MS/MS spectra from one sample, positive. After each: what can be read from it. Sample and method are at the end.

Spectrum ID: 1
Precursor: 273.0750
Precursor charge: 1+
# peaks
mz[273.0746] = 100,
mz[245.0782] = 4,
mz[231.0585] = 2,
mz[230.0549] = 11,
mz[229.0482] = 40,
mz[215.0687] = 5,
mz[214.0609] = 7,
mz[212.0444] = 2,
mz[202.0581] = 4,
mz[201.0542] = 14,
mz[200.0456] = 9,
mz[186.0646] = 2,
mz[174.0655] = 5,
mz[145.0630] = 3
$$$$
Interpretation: Likely formula C15H12O5 ([M+H]+, ion C15H13O5+). RT = 3.6 min.
Assigned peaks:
  273.0746 precursor
  245.0782 C14H13O4+ (CO lost)
  230.0549 C13H10O4+•
  229.0482 C13H9O4+ (C2H4O lost)
  215.0687 C13H11O3+ (C2H2O2 lost)
  214.0609 C13H10O3+•
  200.0456 C12H8O3+•
  174.0655 C11H10O2+•
  145.0630 C10H9O+
Ranked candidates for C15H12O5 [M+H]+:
  0.15 alternariol monomethyl ether, COc1cc(O)c2c(=O)oc3cc(O)cc(C)c3c2c1
  0.85 none of these

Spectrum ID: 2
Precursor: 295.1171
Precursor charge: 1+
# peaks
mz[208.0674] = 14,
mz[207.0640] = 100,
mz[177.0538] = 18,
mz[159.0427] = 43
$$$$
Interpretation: Likely formula C15H18O6 ([M+H]+, ion C15H19O6+). RT = 3.7 min.
Assigned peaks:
  207.0640 C11H11O4+ (C4H8O2 lost)
  177.0538 C10H9O3+
  159.0427 C10H7O2+
Ranked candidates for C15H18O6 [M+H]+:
  0.50 COc1c(C)c2c(c(O)c1CCC(C)C(=O)O)C(=O)OC2
  0.50 none of these

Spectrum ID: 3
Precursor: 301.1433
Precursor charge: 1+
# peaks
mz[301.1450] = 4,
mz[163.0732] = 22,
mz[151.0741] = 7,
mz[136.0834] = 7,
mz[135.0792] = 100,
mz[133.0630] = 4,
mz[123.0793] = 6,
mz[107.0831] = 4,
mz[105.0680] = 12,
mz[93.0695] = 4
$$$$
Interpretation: Level 3: related to the [M]+ ion of methscopolamine, C[N+]1(C)C2CC(OC(=O)C(CO)c3ccccc3)CC1C1OC12, with -H3N (-17.0265 Da). That gives C18H21O4+. The link is tentative. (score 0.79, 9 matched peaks). RT = 4.1 min.
Assigned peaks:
  151.0741 C9H11O2+
  135.0792 C9H11O+
  105.0680 C8H9+
  93.0695 C7H9+

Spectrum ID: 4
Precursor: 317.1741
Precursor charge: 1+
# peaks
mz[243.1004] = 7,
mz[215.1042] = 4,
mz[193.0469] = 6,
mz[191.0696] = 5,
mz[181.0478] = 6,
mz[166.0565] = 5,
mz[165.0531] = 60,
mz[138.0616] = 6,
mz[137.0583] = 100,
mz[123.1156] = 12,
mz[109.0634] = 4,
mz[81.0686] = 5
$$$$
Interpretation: 6-[(3E,5E,7S)-5,7-dimethyl-2-oxonona-3,5-dienyl]-2,4-dihydroxy-3-methylbenzaldehyde, C19H24O4, [M+H]+, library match (level 2). SMILES CCC(C)C=C(C)C=CC(=O)Cc1cc(O)c(C)c(O)c1C=O The isomer CCC(C)=CC(C)=CCC(=O)Cc1cc(O)c(C)c(O)c1C=O fits about as well. RT = 5.0 min.
Assigned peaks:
  215.1042 C14H15O2+
  193.0469 C10H9O4+
  181.0478 C9H9O4+
  165.0531 C9H9O3+
  137.0583 C8H9O2+
  123.1156 C9H15+
  109.0634 C7H9O+
  81.0686 C6H9+

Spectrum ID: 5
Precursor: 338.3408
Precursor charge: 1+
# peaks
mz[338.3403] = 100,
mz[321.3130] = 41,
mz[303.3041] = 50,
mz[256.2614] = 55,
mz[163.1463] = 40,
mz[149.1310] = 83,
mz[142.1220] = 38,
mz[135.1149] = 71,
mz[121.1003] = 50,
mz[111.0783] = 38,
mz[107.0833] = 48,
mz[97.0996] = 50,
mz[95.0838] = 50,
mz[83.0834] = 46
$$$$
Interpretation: Likely formula C22H43NO ([M+H]+, ion C22H44NO+). Likely class: Fatty Acyls. RT = 6.8 min.
Assigned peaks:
  338.3403 precursor
  321.3130 C22H41O+ (NH3 lost)
  256.2614 C16H34NO+ (C6H10 lost)
  163.1463 C12H19+
  149.1310 C11H17+
  142.1220 C8H16NO+
  135.1149 C10H15+
  121.1003 C9H13+
  97.0996 C7H13+
  95.0838 C7H11+

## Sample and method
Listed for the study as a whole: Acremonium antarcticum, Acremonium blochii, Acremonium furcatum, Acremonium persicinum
Acquired on: impact HD
Preparation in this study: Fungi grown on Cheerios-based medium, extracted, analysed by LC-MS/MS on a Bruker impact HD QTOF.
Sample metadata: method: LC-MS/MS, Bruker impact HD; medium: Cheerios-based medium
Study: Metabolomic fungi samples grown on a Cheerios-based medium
Tags: Metabolomic, fungi, Microbes, Cheerios
MassIVE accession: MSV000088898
